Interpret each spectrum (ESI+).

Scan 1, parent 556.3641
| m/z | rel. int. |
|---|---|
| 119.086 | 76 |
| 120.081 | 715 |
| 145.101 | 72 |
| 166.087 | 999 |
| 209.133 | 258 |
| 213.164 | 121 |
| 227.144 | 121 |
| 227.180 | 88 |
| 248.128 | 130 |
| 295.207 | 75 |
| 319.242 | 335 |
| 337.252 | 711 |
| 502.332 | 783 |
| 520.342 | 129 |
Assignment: [M+H]+ of Phe-CA (C33H49NO6); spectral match. CC(CCC(=O)NC(Cc1ccccc1)C(=O)O)C1CCC2C3C(O)CC4CC(O)CCC4(C)C3CC(O)C12C. Retention time: 8.2 min.
Peaks:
520.342: C33H46NO4+ (2 H2O lost)
502.332: C33H44NO3+ (3 H2O lost)
337.252: C24H33O+
319.242: C24H31+
295.207: C21H27O+
248.128: C14H18NO3+
227.180: C17H23+
227.144: C16H19O+
213.164: C16H21+
209.133: C16H17+
166.087: C9H12NO2+
145.101: C11H13+
120.081: C8H10N+ phenylalanine immonium
119.086: C9H11+

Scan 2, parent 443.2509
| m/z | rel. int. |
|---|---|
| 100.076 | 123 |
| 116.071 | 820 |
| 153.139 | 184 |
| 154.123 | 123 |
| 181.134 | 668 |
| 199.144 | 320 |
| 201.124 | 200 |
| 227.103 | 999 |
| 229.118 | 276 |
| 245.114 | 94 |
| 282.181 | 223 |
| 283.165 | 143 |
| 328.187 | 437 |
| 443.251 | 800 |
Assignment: Likely formula C20H34N4O7 ([M+H]+, ion C20H35N4O7+). Retention time: 2.9 min.
Peaks:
443.251: C20H35N4O7+ (precursor)
328.187: C15H26N3O5+ (C5H9NO2 lost)
283.165: C14H23N2O4+ (C6H12N2O3 lost)
282.181: C14H24N3O3+ (C6H11NO4 lost)
245.114: C10H17N2O5+ (C10H18N2O2 lost)
229.118: C10H17N2O4+
227.103: C10H15N2O4+
201.124: C9H17N2O3+
199.144: C10H19N2O2+
181.134: C10H17N2O+
154.123: C9H16NO+
153.139: C9H17N2+
116.071: C5H10NO2+
100.076: C5H10NO+

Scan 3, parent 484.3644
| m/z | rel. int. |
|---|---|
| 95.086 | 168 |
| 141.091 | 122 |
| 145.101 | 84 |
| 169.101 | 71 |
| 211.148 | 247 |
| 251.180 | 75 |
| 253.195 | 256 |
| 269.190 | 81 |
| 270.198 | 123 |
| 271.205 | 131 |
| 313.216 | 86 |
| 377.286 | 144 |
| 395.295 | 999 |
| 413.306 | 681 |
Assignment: Likely formula C27H46O6 ([M+NH4]+, ion C27H50NO6+). Retention time: 6.3 min.
Peaks:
413.306: C27H41O3+ (H9NO3 lost)
395.295: C27H39O2+ (H11NO4 lost)
253.195: C19H25+
251.180: C19H23+
211.148: C16H19+
169.101: C13H13+
145.101: C11H13+
141.091: C8H13O2+
95.086: C7H11+
Chance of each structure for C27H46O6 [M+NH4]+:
CC(CCCC(C)C1C(O)CC2C3C(O)CC4CC(O)CCC4(C)C3CC(O)C21C)C(=O)O: 0.18
CC(CCCC(C)C1CCC2C3C(O)CC4CC(O)C(O)CC4(C)C3CC(O)C12C)C(=O)O: 0.08
CC(CCCC(C)C1CCC2C3C(O)C(O)C4CC(O)CCC4(C)C3CC(O)C12C)C(=O)O: 0.04
CC(CCC(O)C(C)C1CCC2C3C(O)CC4CC(O)CCC4(C)C3CC(O)C12C)C(=O)O: 0.03
not listed: 0.67

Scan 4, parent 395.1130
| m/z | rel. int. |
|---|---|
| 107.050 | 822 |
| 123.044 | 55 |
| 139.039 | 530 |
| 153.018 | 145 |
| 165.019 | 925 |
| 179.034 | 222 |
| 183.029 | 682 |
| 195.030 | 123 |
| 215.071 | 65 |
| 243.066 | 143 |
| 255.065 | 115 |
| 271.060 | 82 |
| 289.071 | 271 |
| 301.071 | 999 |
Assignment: The ion is C22H19O7+. Retention time: 7.1 min.
Peaks:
301.071: C16H13O6+ (C6H6O lost)
289.071: C15H13O6+ (C7H6O lost)
255.065: C15H11O4+ (C7H8O3 lost)
243.066: C14H11O4+ (C8H8O3 lost)
215.071: C13H11O3+ (C9H8O4 lost)
195.030: C9H7O5+
183.029: C8H7O5+
179.034: C9H7O4+
165.019: C8H5O4+
153.018: C7H5O4+
139.039: C7H7O3+
123.044: C7H7O2+
107.050: C7H7O+

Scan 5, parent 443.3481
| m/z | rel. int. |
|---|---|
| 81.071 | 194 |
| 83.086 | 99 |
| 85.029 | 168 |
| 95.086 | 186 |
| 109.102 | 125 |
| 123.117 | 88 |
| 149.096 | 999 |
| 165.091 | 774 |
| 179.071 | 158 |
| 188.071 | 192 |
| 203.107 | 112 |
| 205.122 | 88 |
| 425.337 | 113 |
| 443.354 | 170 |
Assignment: Best ion formula, uncertain: C24H47N2O5+. Retention time: 10.4 min.
Peaks:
443.354: C24H47N2O5+ (precursor)
425.337: C24H45N2O4+ (H2O lost)
205.122: C13H17O2+
203.107: C13H15O2+
188.071: C11H10NO2+
179.071: C10H11O3+
165.091: C10H13O2+
149.096: C10H13O+
123.117: C9H15+
109.102: C8H13+
95.086: C7H11+
85.029: C4H5O2+
83.086: C6H11+
81.071: C6H9+

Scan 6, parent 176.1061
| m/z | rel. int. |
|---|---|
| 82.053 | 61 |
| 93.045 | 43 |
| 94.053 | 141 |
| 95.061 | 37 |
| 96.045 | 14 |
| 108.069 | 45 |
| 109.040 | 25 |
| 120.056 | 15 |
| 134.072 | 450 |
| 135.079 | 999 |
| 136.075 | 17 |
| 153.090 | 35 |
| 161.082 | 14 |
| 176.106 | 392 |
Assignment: No annotation. Retention time: 11.6 min.

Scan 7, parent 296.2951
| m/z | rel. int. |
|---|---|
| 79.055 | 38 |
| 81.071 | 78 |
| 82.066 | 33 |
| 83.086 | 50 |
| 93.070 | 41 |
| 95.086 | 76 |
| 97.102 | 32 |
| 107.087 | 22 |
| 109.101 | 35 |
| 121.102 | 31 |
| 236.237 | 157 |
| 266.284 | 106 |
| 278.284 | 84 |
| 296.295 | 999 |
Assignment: The ion is C19H38NO+. Retention time: 9.3 min.
Peaks:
296.295: C19H38NO+ (precursor)
278.284: C19H36N+ (H2O lost)
266.284: C18H36N+ (CH2O lost)
236.237: C16H30N+ (C3H8O lost)
121.102: C9H13+ (C10H25NO lost)
109.101: C8H13+ (C11H25NO lost)
107.087: C8H11+ (C11H27NO lost)
97.102: C7H13+ (C12H25NO lost)
95.086: C7H11+
93.070: C7H9+
83.086: C6H11+
82.066: C5H8N+
81.071: C6H9+
79.055: C6H7+

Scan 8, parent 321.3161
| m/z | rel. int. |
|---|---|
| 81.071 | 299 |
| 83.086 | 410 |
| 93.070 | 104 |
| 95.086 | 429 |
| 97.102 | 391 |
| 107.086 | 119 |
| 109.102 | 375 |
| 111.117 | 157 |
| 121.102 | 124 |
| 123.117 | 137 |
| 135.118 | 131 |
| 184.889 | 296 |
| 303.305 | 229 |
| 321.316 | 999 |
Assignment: The ion is C22H41O+. May be an in-source fragment. Retention time: 11.2 min.
Peaks:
321.316: C22H41O+ (precursor)
303.305: C22H39+ (H2O lost)
135.118: C10H15+ (C12H26O lost)
123.117: C9H15+ (C13H26O lost)
121.102: C9H13+
111.117: C8H15+
109.102: C8H13+
107.086: C8H11+
97.102: C7H13+
95.086: C7H11+
93.070: C7H9+
83.086: C6H11+
81.071: C6H9+

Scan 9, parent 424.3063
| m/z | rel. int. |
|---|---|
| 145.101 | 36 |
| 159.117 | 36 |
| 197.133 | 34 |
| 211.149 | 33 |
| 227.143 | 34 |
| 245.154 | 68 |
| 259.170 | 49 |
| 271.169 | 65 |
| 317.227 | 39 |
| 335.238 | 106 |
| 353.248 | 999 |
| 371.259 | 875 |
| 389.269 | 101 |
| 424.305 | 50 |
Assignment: The ion is C24H42NO5+. Retention time: 7.4 min.
Peaks:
424.305: C24H42NO5+ (precursor)
389.269: C24H37O4+ (H2O + NH3 lost)
371.259: C24H35O3+ (2 H2O + NH3 lost)
353.248: C24H33O2+ (H9NO3 lost)
335.238: C24H31O+ (H11NO4 lost)

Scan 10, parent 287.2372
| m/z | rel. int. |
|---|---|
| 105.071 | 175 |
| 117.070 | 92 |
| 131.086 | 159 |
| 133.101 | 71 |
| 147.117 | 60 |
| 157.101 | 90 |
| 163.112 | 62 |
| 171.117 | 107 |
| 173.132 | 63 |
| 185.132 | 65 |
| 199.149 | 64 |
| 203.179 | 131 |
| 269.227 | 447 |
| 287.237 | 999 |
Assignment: The ion is C20H31O+. Retention time: 10.4 min.
Peaks:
287.237: C20H31O+ (precursor)
269.227: C20H29+ (H2O lost)
203.179: C15H23+ (C5H8O lost)
199.149: C15H19+ (C5H12O lost)
185.132: C14H17+ (C6H14O lost)
173.132: C13H17+ (C7H14O lost)
171.117: C13H15+ (C7H16O lost)
163.112: C11H15O+ (C9H16 lost)
157.101: C12H13+ (C8H18O lost)
147.117: C11H15+ (C9H16O lost)
133.101: C10H13+ (C10H18O lost)
131.086: C10H11+ (C10H20O lost)
117.070: C9H9+ (C11H22O lost)
105.071: C8H9+ (C12H22O lost)

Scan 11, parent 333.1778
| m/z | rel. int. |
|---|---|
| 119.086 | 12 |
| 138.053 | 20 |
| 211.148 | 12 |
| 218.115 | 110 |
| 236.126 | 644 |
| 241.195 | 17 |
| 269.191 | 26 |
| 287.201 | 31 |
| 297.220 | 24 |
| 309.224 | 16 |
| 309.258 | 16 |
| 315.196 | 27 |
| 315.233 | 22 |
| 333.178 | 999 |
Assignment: Likely formula C16H26N2O4 ([M+Na]+, ion C16H26N2NaO4+). Retention time: 5.1 min.
Peaks:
333.178: C16H26N2NaO4+ (precursor)
236.126: C11H19NNaO3+ (C5H7NO lost)
218.115: C11H17NNaO2+ (C5H9NO2 lost)
Chance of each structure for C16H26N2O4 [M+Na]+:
O=C(CCC(=O)N1CCCC1C(=O)O)NC1CCCCCC1: 0.17
not listed: 0.83

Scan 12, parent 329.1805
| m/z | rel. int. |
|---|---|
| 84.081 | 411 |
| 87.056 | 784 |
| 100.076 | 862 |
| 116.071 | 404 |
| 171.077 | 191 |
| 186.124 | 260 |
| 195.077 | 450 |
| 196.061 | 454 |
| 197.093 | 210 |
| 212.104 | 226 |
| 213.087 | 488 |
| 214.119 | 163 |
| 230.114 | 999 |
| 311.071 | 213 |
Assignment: Likely formula C14H24N4O5 ([M+H]+, ion C14H25N4O5+). Retention time: 0.4 min.
Peaks:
230.114: C9H16N3O4+ (C5H9NO lost)
214.119: C9H16N3O3+ (C5H9NO2 lost)
213.087: C9H13N2O4+ (C5H12N2O lost)
212.104: C9H14N3O3+ (C5H11NO2 lost)
197.093: C9H13N2O3+ (C5H12N2O2 lost)
196.061: C9H10NO4+ (C5H15N3O lost)
195.077: C9H11N2O3+ (C5H14N2O2 lost)
186.124: C8H16N3O2+ (C6H9NO3 lost)
171.077: C7H11N2O3+ (C7H14N2O2 lost)
116.071: C5H10NO2+
100.076: C5H10NO+
87.056: C3H7N2O+
84.081: C5H10N+
Chance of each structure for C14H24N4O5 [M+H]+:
Val-Asn-Pro, CC(C)C(N)C(=O)NC(CC(N)=O)C(=O)N1CCCC1C(=O)O: 0.15
NCCCCC(=O)NC(CC(N)=O)C(=O)N1CCCC1C(=O)O (in silico): 0.08
not listed: 0.77

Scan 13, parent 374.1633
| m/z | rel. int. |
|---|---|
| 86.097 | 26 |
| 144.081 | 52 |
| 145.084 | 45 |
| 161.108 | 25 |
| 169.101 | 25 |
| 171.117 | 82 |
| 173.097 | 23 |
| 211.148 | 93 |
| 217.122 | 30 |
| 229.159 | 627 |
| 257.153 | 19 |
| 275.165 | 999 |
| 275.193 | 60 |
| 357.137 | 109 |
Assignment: Likely formula C17H24O6S ([M+NH4]+, ion C17H28NO6S+). Retention time: 5.4 min.
Peaks:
357.137: C17H25O6S+ (NH3 lost)
275.165: C17H23O3+ (H5NO3S lost)
229.159: C16H21O+ (CH7NO5S lost)
211.148: C16H19+ (CH9NO6S lost)
171.117: C13H15+

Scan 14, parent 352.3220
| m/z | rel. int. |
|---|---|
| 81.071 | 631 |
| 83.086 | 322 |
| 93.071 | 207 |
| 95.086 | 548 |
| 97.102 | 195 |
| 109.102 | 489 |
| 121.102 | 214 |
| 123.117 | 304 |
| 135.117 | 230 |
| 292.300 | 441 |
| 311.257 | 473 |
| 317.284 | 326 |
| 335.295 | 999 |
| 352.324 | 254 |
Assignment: The ion is C22H42NO2+. Retention time: 10.3 min.
Peaks:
352.324: C22H42NO2+ (precursor)
335.295: C22H39O2+ (NH3 lost)
317.284: C22H37O+ (H2O + NH3 lost)
292.300: C20H38N+ (C2H4O2 lost)
135.117: C10H15+
123.117: C9H15+
121.102: C9H13+
109.102: C8H13+
97.102: C7H13+
95.086: C7H11+
93.071: C7H9+
83.086: C6H11+
81.071: C6H9+

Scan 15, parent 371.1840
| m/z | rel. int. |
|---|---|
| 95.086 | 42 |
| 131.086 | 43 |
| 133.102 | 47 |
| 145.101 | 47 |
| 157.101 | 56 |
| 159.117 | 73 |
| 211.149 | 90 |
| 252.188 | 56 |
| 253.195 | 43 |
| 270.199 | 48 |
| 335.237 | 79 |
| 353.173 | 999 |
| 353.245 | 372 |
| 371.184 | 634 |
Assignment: Likely formula C20H28O5 ([M+Na]+, ion C20H28NaO5+). Retention time: 6.1 min.
Peaks:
371.184: C20H28NaO5+ (precursor)
353.173: C20H26NaO4+ (H2O lost)
253.195: C19H25+ (CH3NaO5 lost)
211.149: C16H19+ (C4H9NaO5 lost)
159.117: C12H15+
157.101: C12H13+
145.101: C11H13+
133.102: C10H13+
131.086: C10H11+
95.086: C7H11+

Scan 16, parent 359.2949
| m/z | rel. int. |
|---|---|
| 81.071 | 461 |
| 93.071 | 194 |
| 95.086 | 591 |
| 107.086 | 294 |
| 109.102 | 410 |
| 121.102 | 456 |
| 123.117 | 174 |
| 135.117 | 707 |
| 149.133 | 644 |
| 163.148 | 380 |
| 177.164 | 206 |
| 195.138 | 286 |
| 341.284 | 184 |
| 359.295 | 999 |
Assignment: The ion is C24H39O2+. Retention time: 9.9 min.
Peaks:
359.295: C24H39O2+ (precursor)
341.284: C24H37O+ (H2O lost)
195.138: C12H19O2+ (C12H20 lost)
177.164: C13H21+ (C11H18O2 lost)
163.148: C12H19+ (C12H20O2 lost)
149.133: C11H17+
135.117: C10H15+
123.117: C9H15+
121.102: C9H13+
109.102: C8H13+
107.086: C8H11+
95.086: C7H11+
93.071: C7H9+
81.071: C6H9+

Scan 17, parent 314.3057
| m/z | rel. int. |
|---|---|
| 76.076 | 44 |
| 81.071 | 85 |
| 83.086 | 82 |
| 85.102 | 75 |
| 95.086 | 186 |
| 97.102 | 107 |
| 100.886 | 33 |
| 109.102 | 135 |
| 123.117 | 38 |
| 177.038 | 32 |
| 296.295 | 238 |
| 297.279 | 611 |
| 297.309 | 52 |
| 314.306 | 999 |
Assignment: C19H39NO2, seen as [M+H]+. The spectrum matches Heptadecanoyl Ethanolamide, CCCCCCCCCCCCCCCCC(=O)NCCO (MSI level 2). Lipid shorthand: NAE 17:0. Chain isomers are possible. Retention time: 10.3 min.
Peaks:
314.306: C19H40NO2+ (precursor)
297.279: C19H37O2+ (NH3 lost)
296.295: C19H38NO+ (H2O lost)
123.117: C9H15+ (C10H25NO2 lost)
109.102: C8H13+
97.102: C7H13+
95.086: C7H11+
85.102: C6H13+
83.086: C6H11+
81.071: C6H9+

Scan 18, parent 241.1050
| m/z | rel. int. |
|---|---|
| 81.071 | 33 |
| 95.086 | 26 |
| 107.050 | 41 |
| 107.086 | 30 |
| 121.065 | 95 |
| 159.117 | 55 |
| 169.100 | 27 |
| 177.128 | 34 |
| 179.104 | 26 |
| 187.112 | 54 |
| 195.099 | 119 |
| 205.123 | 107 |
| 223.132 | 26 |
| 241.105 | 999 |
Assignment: Likely formula C10H18O5 ([M+Na]+, ion C10H18NaO5+). Retention time: 4.4 min.
Peaks:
241.105: C10H18NaO5+ (precursor)
195.099: C9H16NaO3+ (CH2O2 lost)
179.104: C9H16NaO2+ (CH2O3 lost)
121.065: C8H9O+ (C2H9NaO4 lost)
107.086: C8H11+ (C2H7NaO5 lost)
107.050: C7H7O+ (C3H11NaO4 lost)
95.086: C7H11+ (C3H7NaO5 lost)
81.071: C6H9+ (C4H9NaO5 lost)
Chance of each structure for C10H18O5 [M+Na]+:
2-Hydroxydecanedioic acid, O=C(O)CCCCCCCC(O)C(=O)O: 0.26
not listed: 0.74

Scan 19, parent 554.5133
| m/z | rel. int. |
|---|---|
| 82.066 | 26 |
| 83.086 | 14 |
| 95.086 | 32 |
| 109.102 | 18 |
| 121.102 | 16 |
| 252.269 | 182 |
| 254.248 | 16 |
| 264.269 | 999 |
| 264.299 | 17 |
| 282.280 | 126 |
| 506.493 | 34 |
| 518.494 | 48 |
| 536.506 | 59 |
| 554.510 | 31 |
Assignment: The ion is C34H68NO4+. Retention time: 12.2 min.
Peaks:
554.510: C34H68NO4+ (precursor)
536.506: C34H66NO3+ (H2O lost)
518.494: C34H64NO2+ (2 H2O lost)
282.280: C18H36NO+
264.269: C18H34N+
252.269: C17H34N+

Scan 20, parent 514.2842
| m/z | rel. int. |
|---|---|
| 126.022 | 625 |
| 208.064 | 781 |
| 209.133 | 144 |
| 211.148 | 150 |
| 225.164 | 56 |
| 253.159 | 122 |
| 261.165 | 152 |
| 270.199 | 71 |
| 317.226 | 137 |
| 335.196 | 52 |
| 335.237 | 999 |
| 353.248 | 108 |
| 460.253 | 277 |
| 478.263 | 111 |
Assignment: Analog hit: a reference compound | CC(CCC(=O)NCCS(=O)(=O)O)C1C(O)CC2C3C(O)CC4CC(O)CCC4(C)C3CCC21C | [M+H]+ | delta -2.0157 | -H2. That gives C26H43NO7S ([M+H]+). The link is tentative. Retention time: 4.6 min.
Peaks:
460.253: C26H38NO4S+ (3 H2O lost)
335.237: C24H31O+ (C2H13NO6S lost)
317.226: C24H29+ (C2H15NO7S lost)
261.165: C20H21+
225.164: C17H21+
211.148: C16H19+
209.133: C16H17+
208.064: C7H14NO4S+
126.022: C2H8NO3S+

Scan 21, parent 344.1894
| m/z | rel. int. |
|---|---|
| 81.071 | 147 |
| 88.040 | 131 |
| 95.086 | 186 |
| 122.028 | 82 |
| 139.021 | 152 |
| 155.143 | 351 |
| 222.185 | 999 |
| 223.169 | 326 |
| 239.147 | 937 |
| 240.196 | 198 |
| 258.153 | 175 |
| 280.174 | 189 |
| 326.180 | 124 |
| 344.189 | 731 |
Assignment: Likely formula C17H29NO4S ([M+H]+, ion C17H30NO4S+). Retention time: 7.4 min.
Peaks:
344.189: C17H30NO4S+ (precursor)
326.180: C17H28NO3S+ (H2O lost)
280.174: C16H26NOS+ (CH2O2 + H2O lost)
258.153: C13H24NO2S+ (C4H6O2 lost)
240.196: C14H26NO2+ (C3H4O2S lost)
239.147: C14H23OS+ (C3H7NO3 lost)
223.169: C14H23O2+ (C3H7NO2S lost)
222.185: C14H24NO+ (C3H6O3S lost)
155.143: C10H19O+ (C7H11NO3S lost)
139.021: C7H7OS+
122.028: C3H8NO2S+
95.086: C7H11+
88.040: C3H6NO2+
81.071: C6H9+

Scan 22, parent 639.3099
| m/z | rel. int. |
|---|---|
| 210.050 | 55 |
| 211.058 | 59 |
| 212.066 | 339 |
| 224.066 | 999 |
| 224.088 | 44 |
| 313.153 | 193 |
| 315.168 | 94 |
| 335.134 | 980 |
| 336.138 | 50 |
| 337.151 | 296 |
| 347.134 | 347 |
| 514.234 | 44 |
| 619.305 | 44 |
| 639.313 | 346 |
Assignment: Unknown. Retention time: 8.1 min.

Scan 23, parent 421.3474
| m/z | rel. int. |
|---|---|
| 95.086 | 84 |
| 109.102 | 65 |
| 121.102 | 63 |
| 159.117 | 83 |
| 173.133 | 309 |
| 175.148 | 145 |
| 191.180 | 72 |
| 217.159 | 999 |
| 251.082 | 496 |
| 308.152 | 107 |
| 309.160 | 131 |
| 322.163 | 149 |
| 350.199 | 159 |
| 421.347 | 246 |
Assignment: The ion is C30H45O+. Retention time: 11.4 min.
Peaks:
421.347: C30H45O+ (precursor)
217.159: C15H21O+
191.180: C14H23+
175.148: C13H19+
173.133: C13H17+
159.117: C12H15+
121.102: C9H13+
109.102: C8H13+
95.086: C7H11+

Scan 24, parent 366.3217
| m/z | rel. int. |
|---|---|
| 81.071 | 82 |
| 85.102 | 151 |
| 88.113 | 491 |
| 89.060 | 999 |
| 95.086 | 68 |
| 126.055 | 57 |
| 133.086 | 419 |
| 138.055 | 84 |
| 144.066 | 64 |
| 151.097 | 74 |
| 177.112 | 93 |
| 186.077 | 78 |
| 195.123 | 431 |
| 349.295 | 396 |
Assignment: The ion is C19H44NO5+. Retention time: 9.9 min.
Peaks:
349.295: C19H41O5+ (NH3 lost)
195.123: C8H19O5+ (C11H25N lost)
151.097: C6H15O4+
95.086: C7H11+
85.102: C6H13+
81.071: C6H9+

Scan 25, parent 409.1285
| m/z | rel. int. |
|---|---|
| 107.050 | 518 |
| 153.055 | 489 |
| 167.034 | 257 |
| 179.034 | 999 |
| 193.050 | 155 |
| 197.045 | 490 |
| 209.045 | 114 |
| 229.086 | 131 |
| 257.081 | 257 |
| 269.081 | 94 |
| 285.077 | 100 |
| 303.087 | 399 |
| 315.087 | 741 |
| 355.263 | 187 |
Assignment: Likely formula C23H20O7 ([M+H]+, ion C23H21O7+). Retention time: 7.8 min.
Peaks:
315.087: C17H15O6+ (C6H6O lost)
303.087: C16H15O6+ (C7H6O lost)
285.077: C16H13O5+ (C7H8O2 lost)
269.081: C16H13O4+ (C7H8O3 lost)
257.081: C15H13O4+ (C8H8O3 lost)
229.086: C14H13O3+ (C9H8O4 lost)
209.045: C10H9O5+
197.045: C9H9O5+
193.050: C10H9O4+
179.034: C9H7O4+
167.034: C8H7O4+
153.055: C8H9O3+
107.050: C7H7O+

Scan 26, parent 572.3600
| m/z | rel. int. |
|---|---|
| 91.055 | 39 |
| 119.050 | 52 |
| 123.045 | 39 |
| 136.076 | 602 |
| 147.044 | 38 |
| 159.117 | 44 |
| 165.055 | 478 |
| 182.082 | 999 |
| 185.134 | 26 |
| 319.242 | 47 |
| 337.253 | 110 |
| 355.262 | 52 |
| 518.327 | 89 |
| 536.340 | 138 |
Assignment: Likely formula C33H49NO7 ([M+H]+, ion C33H50NO7+). Likely class: Steroids and steroid derivatives. Retention time: 6.8 min.
Peaks:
536.340: C33H46NO5+ (2 H2O lost)
518.327: C33H44NO4+ (3 H2O lost)
337.253: C24H33O+
319.242: C24H31+
182.082: C9H12NO3+
165.055: C9H9O3+
159.117: C12H15+
136.076: C8H10NO+
119.050: C8H7O+

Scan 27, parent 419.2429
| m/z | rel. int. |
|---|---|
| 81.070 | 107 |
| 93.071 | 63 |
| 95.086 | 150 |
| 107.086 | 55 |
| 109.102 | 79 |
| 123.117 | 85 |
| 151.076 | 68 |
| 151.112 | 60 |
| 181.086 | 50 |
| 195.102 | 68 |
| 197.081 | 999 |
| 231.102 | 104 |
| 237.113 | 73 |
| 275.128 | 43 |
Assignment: The ion is C24H35O6+. Likely class: Prenol lipids. Retention time: 9.8 min.
Peaks:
275.128: C16H19O4+ (C8H16O2 lost)
237.113: C13H17O4+ (C11H18O2 lost)
231.102: C14H15O3+ (C10H20O3 lost)
197.081: C10H13O4+
195.102: C11H15O3+
181.086: C10H13O3+
151.112: C10H15O+
151.076: C9H11O2+
123.117: C9H15+
109.102: C8H13+
107.086: C8H11+
95.086: C7H11+
93.071: C7H9+
81.070: C6H9+

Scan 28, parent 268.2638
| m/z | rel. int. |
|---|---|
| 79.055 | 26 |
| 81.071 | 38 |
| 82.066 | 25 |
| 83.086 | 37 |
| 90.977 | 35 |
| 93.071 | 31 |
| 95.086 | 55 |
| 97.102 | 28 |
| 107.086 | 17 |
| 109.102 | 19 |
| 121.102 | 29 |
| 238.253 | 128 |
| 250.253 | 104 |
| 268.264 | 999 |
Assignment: The ion is C17H34NO+. Retention time: 8.6 min.
Peaks:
268.264: C17H34NO+ (precursor)
250.253: C17H32N+ (H2O lost)
238.253: C16H32N+ (CH2O lost)
121.102: C9H13+ (C8H21NO lost)
109.102: C8H13+ (C9H21NO lost)
107.086: C8H11+ (C9H23NO lost)
97.102: C7H13+ (C10H21NO lost)
95.086: C7H11+ (C10H23NO lost)
93.071: C7H9+ (C10H25NO lost)
83.086: C6H11+ (C11H23NO lost)
82.066: C5H8N+ (C12H26O lost)
81.071: C6H9+ (C11H25NO lost)
79.055: C6H7+ (C11H27NO lost)

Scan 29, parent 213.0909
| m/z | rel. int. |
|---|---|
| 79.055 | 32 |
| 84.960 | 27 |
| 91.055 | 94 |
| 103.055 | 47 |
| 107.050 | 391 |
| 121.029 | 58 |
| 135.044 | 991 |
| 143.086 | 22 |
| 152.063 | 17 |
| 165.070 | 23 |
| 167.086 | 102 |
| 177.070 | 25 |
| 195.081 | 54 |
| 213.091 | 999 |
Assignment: The ion is C14H13O2+. Retention time: 7.2 min.
Peaks:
213.091: C14H13O2+ (precursor)
195.081: C14H11O+ (H2O lost)
167.086: C13H11+ (CH2O2 lost)
135.044: C8H7O2+ (C6H6 lost)
121.029: C7H5O2+ (C7H8 lost)
107.050: C7H7O+ (C7H6O lost)
103.055: C8H7+ (C6H6O2 lost)
91.055: C7H7+ (C7H6O2 lost)

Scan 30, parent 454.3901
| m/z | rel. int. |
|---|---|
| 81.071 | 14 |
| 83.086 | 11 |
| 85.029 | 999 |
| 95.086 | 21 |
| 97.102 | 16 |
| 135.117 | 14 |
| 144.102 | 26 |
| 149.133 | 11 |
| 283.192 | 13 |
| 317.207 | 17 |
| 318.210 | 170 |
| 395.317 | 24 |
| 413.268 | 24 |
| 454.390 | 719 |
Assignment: Fragments are those of a acylcarnitine. Mass fits CAR 20:1, C27H51NO4, as [M+H]+. Retention time: 10.3 min.
Peaks:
454.390: C27H52NO4+ (precursor)
85.029: C4H5O2+

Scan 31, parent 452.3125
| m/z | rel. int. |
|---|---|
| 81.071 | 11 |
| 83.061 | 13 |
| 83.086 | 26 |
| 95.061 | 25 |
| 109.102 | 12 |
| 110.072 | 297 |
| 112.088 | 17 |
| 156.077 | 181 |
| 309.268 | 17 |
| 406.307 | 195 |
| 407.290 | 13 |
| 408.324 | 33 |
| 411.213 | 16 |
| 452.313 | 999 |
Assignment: Likely formula C24H41N3O5 ([M+H]+, ion C24H42N3O5+). Retention time: 6.4 min.
Peaks:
452.313: C24H42N3O5+ (precursor)
408.324: C23H42N3O3+ (CO2 lost)
407.290: C23H39N2O4+ (CH3NO lost)
406.307: C23H40N3O3+ (CH2O2 lost)
156.077: C6H10N3O2+
112.088: C5H10N3+
110.072: C5H8N3+
95.061: C5H7N2+
83.086: C6H11+
83.061: C4H7N2+
Chance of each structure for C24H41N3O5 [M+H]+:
O=C(O)CCCCCCCCCCCCCCCCC(=O)NC(Cc1cnc[nH]1)C(=O)O (in silico): 0.12
O=C(CCCCCCCC1OC1CCCCCCCCO)NC(Cc1cnc[nH]1)C(=O)O (in silico): 0.04
not listed: 0.84

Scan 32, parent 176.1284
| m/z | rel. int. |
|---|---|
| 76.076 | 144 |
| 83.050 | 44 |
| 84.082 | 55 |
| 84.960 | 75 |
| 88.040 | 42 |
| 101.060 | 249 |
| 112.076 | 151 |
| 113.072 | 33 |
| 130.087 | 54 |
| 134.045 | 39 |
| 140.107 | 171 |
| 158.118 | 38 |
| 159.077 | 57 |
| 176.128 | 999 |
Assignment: Likely formula C8H17NO3 ([M+H]+, ion C8H18NO3+). Retention time: 0.5 min.
Peaks:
176.128: C8H18NO3+ (precursor)
158.118: C8H16NO2+ (H2O lost)
140.107: C8H14NO+ (2 H2O lost)
130.087: C6H12NO2+ (C2H6O lost)
112.076: C6H10NO+ (C2H8O2 lost)
101.060: C5H9O2+ (C3H9NO lost)
88.040: C3H6NO2+ (C5H12O lost)
84.082: C5H10N+ (C3H8O3 lost)
83.050: C5H7O+ (C3H11NO2 lost)
76.076: C3H10NO+ (C5H8O2 lost)
Chance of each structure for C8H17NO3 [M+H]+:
5-(3-hydroxypropylamino)pentanoic acid, O=C(O)CCCCNCCCO: 0.15
not listed: 0.85

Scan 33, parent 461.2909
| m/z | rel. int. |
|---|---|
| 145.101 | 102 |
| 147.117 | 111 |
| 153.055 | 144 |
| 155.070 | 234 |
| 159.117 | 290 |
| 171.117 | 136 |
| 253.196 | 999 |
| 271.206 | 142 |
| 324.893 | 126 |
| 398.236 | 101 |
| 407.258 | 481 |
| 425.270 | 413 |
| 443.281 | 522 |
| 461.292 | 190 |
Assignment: The ion is C27H41O6+. Likely class: Steroids and steroid derivatives. Retention time: 6.7 min.
Peaks:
461.292: C27H41O6+ (precursor)
443.281: C27H39O5+ (H2O lost)
425.270: C27H37O4+ (2 H2O lost)
407.258: C27H35O3+ (3 H2O lost)
271.206: C19H27O+ (C8H14O5 lost)
253.196: C19H25+
171.117: C13H15+
159.117: C12H15+
155.070: C8H11O3+
153.055: C8H9O3+
147.117: C11H15+
145.101: C11H13+

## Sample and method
Sample origin: Mus musculus
Mass spectrometer: Q Exactive
Run details: extract: methanol-water (4:1); health: healthy; method: C18 reverse phase, positive ESI, Q Exactive; time: day 96; treatment: iron-enriched diet (0.6% Fe); material: feces
Study: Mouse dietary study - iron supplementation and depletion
Keywords: Dietary study, iron, metals
Repository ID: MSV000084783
